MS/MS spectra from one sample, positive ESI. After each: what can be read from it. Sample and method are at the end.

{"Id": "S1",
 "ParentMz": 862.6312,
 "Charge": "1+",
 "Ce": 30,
 "peaks": [[184.0731,100,"C5H15NO4P+"]]}
Assignment: [M+H]+ of PC 42:6, C50H88NO8P (rule-based lipid annotation). Sum composition; the individual chains are not resolved. RT 856 s.

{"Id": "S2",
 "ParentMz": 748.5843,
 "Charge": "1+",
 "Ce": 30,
 "peaks": [[86.0964,4],[184.0732,100,"C5H15NO4P+"]]}
Assignment: Lipid PC 33:0 (C41H82NO8P, [M+H]+); chains and positions are not fixed. RT 856 s.

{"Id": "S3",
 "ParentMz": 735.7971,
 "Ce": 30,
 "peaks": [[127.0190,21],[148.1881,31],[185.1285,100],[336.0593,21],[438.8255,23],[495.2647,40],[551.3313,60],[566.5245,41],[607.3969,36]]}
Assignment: No confident match or formula. RT 858 s.

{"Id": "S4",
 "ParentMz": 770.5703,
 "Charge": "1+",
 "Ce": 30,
 "peaks": [[81.0699,9,"C6H9+"],[83.0855,4],[95.0853,14,"C7H11+"],[97.1012,4,"C7H13+"],[109.1010,8,"C8H13+"],[121.1009,5,"C9H13+"],[123.1165,4,"C9H15+"],[184.0731,63,"C5H15NO4P+"],[265.2527,6,"C18H33O+"],[291.2687,5],[629.5497,100,"C41H73O4+"],[630.5508,10]]}
Assignment: Ion formula C43H81NO8P+; adduct and structure open. Class: Glycerophospholipids. RT 859 s.

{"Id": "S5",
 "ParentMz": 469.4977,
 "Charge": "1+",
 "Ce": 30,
 "peaks": [[52.9581,28],[57.0699,37,"C4H9+"],[69.0697,28,"C5H9+"],[71.0855,44,"C5H11+"],[83.0855,44,"C6H11+"],[85.1010,35,"C6H13+"],[97.1012,93,"C7H13+"],[111.1168,100,"C8H15+"],[125.1335,36],[264.8477,27],[368.0633,27]]}
Assignment: Ion C31H65O2+, likely [M+H]+ of C31H64O2; structure open. Class: Fatty Acyls. RT 862 s.
Candidates for C31H64O2 [M+H]+, with the chance of each: hentriacontane-1,16-diol, CCCCCCCCCCCCCCCC(O)CCCCCCCCCCCCCCCO (8%); OCCCCCCCCCCCCCCCCCCCCCCCCCCCCCCCO (in silico) (7%); other (85%)

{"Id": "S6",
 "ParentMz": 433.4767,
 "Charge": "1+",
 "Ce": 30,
 "peaks": [[50.0194,9],[55.0543,12,"C4H7+"],[57.0697,68,"C4H9+"],[59.0606,12],[64.9470,8],[69.0698,35,"C5H9+"],[71.0854,53,"C5H11+"],[83.0854,62,"C6H11+"],[85.1012,36,"C6H13+"],[88.1118,14],[97.1009,100,"C7H13+"],[99.1166,9,"C7H15+"],[111.1166,62,"C8H15+"],[125.1325,26,"C9H17+"],[162.0654,8]]}
Assignment: The ion is best explained as C31H61+. RT 862 s.

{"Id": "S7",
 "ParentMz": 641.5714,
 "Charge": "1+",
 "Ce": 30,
 "peaks": [[69.0699,3],[83.0490,26,"C5H7O+"],[83.0855,4],[85.0647,14,"C5H9O+"],[95.0491,13,"C6H7O+"],[95.0854,4],[97.1010,6,"C7H13+"],[111.1167,4,"C8H15+"],[113.0595,100,"C6H9O2+"],[173.0806,40,"C8H13O4+"],[201.1635,3],[267.2107,6,"C20H27+"],[285.2207,11,"C20H29O+"],[339.2896,7,"C21H39O3+"]]}
Assignment: Ion formula probably C39H77O6+. RT 866 s.

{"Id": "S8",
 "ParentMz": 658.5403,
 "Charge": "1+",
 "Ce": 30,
 "peaks": [[81.0698,13,"C6H9+"],[83.0853,7,"C6H11+"],[93.0697,8,"C7H9+"],[95.0853,14,"C7H11+"],[97.1010,7,"C7H13+"],[109.1008,10,"C8H13+"],[113.0594,11,"C6H9O2+"],[117.0696,7,"C9H9+"],[119.0853,9,"C9H11+"],[121.1009,13,"C9H13+"],[131.0852,11,"C10H11+"],[133.1010,8,"C10H13+"],[135.1167,10,"C10H15+"],[145.1010,9,"C11H13+"],[159.1167,9,"C12H15+"],[173.1324,8,"C13H17+"],[201.1635,21,"C15H21+"],[267.2102,16,"C20H27+"],[285.2206,11,"C20H29O+"],[339.2892,100,"C21H39O3+"],[359.2572,13,"C23H35O3+"],[623.5022,7,"C41H67O4+ (loss of H2O + NH3)"]]}
Assignment: diacylglycerol; DG 18:1_20:5; C41H68O5; [M+NH4]+. Double-bond positions are not determined. RT 868 s.

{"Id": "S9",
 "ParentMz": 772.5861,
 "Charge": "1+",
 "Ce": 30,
 "peaks": [[81.0697,7,"C6H9+"],[83.0855,7,"C6H11+"],[95.0857,9,"C7H11+"],[109.1009,7,"C8H13+"],[121.1018,6,"C9H13+"],[135.1173,6,"C10H15+"],[170.0572,18,"C4H13NO4P+"],[184.0734,55,"C5H15NO4P+"],[603.5350,100,"C39H71O4+"],[604.5402,10],[631.5574,14]]}
Assignment: Ion formula C43H83NO8P+; adduct and structure open. Class: Glycerophospholipids. RT 869 s.

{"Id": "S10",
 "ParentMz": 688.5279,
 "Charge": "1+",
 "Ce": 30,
 "peaks": [[83.9438,5],[89.0596,10],[95.0853,5,"C7H11+"],[109.1011,6,"C8H13+"],[121.1009,6,"C9H13+"],[133.0856,6],[179.0453,5],[205.1963,6],[294.3173,9],[297.2421,100,"C18H33O3+"],[302.1813,5],[392.2933,19],[429.3596,5]]}
Assignment: Ion formula C38H75NO7P+; adduct and structure open. RT 869 s.

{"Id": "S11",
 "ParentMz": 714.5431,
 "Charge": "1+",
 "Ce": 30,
 "peaks": [[81.0698,8,"C6H9+"],[83.0853,5,"C6H11+"],[95.0854,8,"C7H11+"],[97.1013,4],[107.0855,4],[109.1008,6,"C8H13+"],[121.1014,4],[123.1171,3],[280.3001,7,"C19H38N+"],[293.2850,4],[337.2736,100,"C21H37O3+"],[338.2774,6],[378.2766,20,"C19H41NO4P+"]]}
Assignment: Ion formula C40H77NO7P+; adduct and structure open. RT 871 s.

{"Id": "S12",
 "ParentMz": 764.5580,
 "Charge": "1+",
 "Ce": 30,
 "peaks": [[93.0698,4],[95.0854,4,"C7H11+"],[102.1275,51,"C6H16N+"],[119.0849,4,"C9H11+"],[184.0524,5],[184.0732,100,"C5H15NO4P+"],[185.0766,24],[186.0790,7],[359.2567,10,"C23H35O3+"],[361.2754,6],[406.3069,7,"C21H45NO4P+"]]}
Assignment: [M+H]+ of PC O-36:6, C44H78NO7P (rule-based lipid annotation). Sum composition; the individual chains are not resolved. RT 875 s.

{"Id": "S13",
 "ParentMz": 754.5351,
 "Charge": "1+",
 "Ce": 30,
 "peaks": [[120.9657,48],[152.1516,3],[164.0083,100,"C2H8NNaO4P+"],[184.0738,8],[447.2548,4],[540.3078,4],[567.8087,5],[591.5342,51,"C38H71O4+"],[613.5162,64,"C38H70NaO4+"],[614.5168,6],[711.4924,32,"C38H73NaO8P+ (loss of C2H5N)"],[754.5291,17,"C40H78NNaO8P+ (precursor)"]]}
Assignment: Ion formula C40H78NNaO8P+; adduct and structure open. Class: Glycerophospholipids. RT 876 s.

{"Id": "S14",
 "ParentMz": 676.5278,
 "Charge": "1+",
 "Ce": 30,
 "peaks": [[184.0732,21,"C5H15NO4P+"],[192.1338,17],[299.2575,100,"C18H35O3+"],[378.2756,25,"C19H41NO4P+"]]}
Assignment: Ion formula C37H75NO7P+; adduct and structure open. Class: Glycerophospholipids. RT 878 s.

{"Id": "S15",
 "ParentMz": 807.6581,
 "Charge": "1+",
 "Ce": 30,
 "peaks": [[184.0733,100,"C5H15NO4P+"]]}
Assignment: Ion formula C44H92N2O8P+; adduct and structure open. Class: Glycerophospholipids. RT 879 s.

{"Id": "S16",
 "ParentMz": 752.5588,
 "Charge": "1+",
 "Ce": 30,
 "peaks": [[79.0542,5,"C6H7+"],[81.0698,9,"C6H9+"],[91.0539,4,"C7H7+"],[93.0697,8,"C7H9+"],[95.0853,10,"C7H11+"],[105.0696,3],[107.0854,7,"C8H11+"],[109.1009,6,"C8H13+"],[119.0852,5,"C9H11+"],[121.1010,8,"C9H13+"],[133.1008,4,"C10H13+"],[135.1168,6,"C10H15+"],[147.1166,3],[161.1321,4],[294.3152,10,"C20H40N+"],[307.2993,6,"C21H39O+"],[361.2735,100,"C23H37O3+"],[362.2767,6],[392.2920,23,"C20H43NO4P+"]]}
Assignment: Ion formula C43H79NO7P+; adduct and structure open. Class: Glycerophospholipids. RT 880 s.

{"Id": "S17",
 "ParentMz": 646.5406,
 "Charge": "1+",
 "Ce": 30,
 "peaks": [[81.0700,13,"C6H9+"],[83.0853,12,"C6H11+"],[95.0856,16,"C7H11+"],[107.0854,13,"C8H11+"],[109.1008,14,"C8H13+"],[121.1010,15,"C9H13+"],[134.9006,10],[149.1327,17,"C11H17+"],[173.1325,12,"C13H17+"],[198.7753,9],[287.2381,20],[325.2741,100,"C20H37O3+"],[330.3287,9],[361.2735,58,"C23H37O3+"],[404.6539,9]]}
Assignment: Ion C40H72NO5+, likely [M+NH4]+ of C40H68O5; structure open. Class: Glycerolipids. RT 881 s.

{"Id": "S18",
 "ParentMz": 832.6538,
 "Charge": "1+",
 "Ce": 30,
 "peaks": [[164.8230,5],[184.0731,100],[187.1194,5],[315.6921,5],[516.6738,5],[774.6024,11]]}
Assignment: No annotation. RT 883 s.

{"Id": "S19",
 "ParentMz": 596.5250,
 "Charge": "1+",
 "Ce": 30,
 "peaks": [[187.8066,25],[299.2581,100,"C18H35O3+"],[337.2749,99],[350.2568,26],[561.4866,35,"C36H65O4+ (loss of H2O + NH3)"]]}
Assignment: DG 15:0_18:2, C36H66O5, [M+NH4]+; diacylglycerol by its class-specific fragments. Double-bond positions are not determined. RT 884 s.

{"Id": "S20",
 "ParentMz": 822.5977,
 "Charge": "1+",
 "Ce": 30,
 "peaks": [[86.0963,23,"C5H12N+"],[146.9817,100,"C2H5NaO4P+"],[184.0731,6],[467.2542,4],[617.5499,33,"C40H73O4+"],[639.5317,69],[640.5347,6],[763.5243,39,"C42H77NaO8P+ (loss of C3H9N)"],[764.5262,3],[822.5977,29,"C45H86NNaO8P+ (precursor)"]]}
Assignment: Ion formula probably C45H86NNaO8P+. RT 891 s.

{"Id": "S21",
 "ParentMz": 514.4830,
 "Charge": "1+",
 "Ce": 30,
 "peaks": [[57.0697,60,"C4H9+"],[71.0857,55,"C5H11+"],[83.0853,81,"C6H11+"],[85.1011,32,"C6H13+"],[88.1119,31,"C5H14N+"],[97.1012,98,"C7H13+"],[102.1281,26,"C6H16N+"],[111.1167,100,"C8H15+"],[125.1322,44,"C9H17+"]]}
Assignment: Ion formula C31H64NO4+; adduct and structure open. RT 891 s.

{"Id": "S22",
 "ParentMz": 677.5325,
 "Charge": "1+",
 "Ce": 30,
 "peaks": [[285.2431,1],[286.2453,1],[393.2916,1],[509.2805,1],[537.5230,1,"C35H69O3+"],[557.4872,1],[617.5116,12],[618.5157,2],[677.5322,100,"C39H74NaO7+ (precursor)"]]}
Assignment: Ion C39H74NaO7+, likely [M+Na]+ of C39H74O7; structure open. RT 894 s.

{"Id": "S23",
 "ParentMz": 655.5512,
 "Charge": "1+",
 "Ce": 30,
 "peaks": [[69.0697,5,"C5H9+"],[71.0856,8,"C5H11+"],[83.0490,27,"C5H7O+"],[83.0855,10,"C6H11+"],[85.0647,16,"C5H9O+"],[85.1010,6,"C6H13+"],[95.0490,18,"C6H7O+"],[97.1011,17,"C7H13+"],[111.1168,19,"C8H15+"],[113.0594,100,"C6H9O2+"],[125.1325,6,"C9H17+"],[171.0615,3],[173.0805,40,"C8H13O4+"],[478.3001,3]]}
Assignment: Ion formula probably C39H75O7+. This ion alone may not settle the call. RT 896 s.

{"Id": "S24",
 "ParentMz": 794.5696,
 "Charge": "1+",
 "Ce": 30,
 "peaks": [[85.1013,6,"C6H13+"],[91.0542,8,"C7H7+"],[93.0694,7,"C7H9+"],[95.0853,15,"C7H11+"],[97.1011,6,"C7H13+"],[105.0701,5,"C8H9+"],[107.0856,5,"C8H11+"],[109.1012,11,"C8H13+"],[117.0696,7,"C9H9+"],[119.0854,9,"C9H11+"],[121.1013,5,"C9H13+"],[123.1173,5,"C9H15+"],[131.0852,10,"C10H11+"],[133.1009,7,"C10H13+"],[145.1010,8,"C11H13+"],[159.1174,5,"C12H15+"],[201.1642,5,"C15H21+"],[328.2641,7],[369.3362,72,"C23H45O3+"],[423.3485,5],[653.5504,100,"C43H73O4+"],[654.5538,10]]}
Assignment: Fragments are those of a phosphatidylethanolamine. Mass fits PE 40:5, C45H80NO8P, as [M+H]+. RT 896 s.

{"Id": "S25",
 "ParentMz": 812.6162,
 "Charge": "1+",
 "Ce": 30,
 "peaks": [[120.9659,5],[184.0732,100,"C5H15NO4P+"],[222.0135,23],[812.6204,3,"C46H87NO8P+ (precursor)"]]}
Assignment: Level 3: PC 38:3 | C46H86NO8P | [M+H]+. Only the total of carbons and double bonds is known. RT 897 s.

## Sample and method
Organism or sample type: Caenorhabditis elegans
Mass spectrometer: Thermo Orbitrap ID-X Tribrid
Time: day 1 adult
Genotype: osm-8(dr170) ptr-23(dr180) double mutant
Material: whole worms (day 1 adults)
Medium: NGM plates with OP50, 51 mM NaCl
Method: positive mode lipidomics, C18
Run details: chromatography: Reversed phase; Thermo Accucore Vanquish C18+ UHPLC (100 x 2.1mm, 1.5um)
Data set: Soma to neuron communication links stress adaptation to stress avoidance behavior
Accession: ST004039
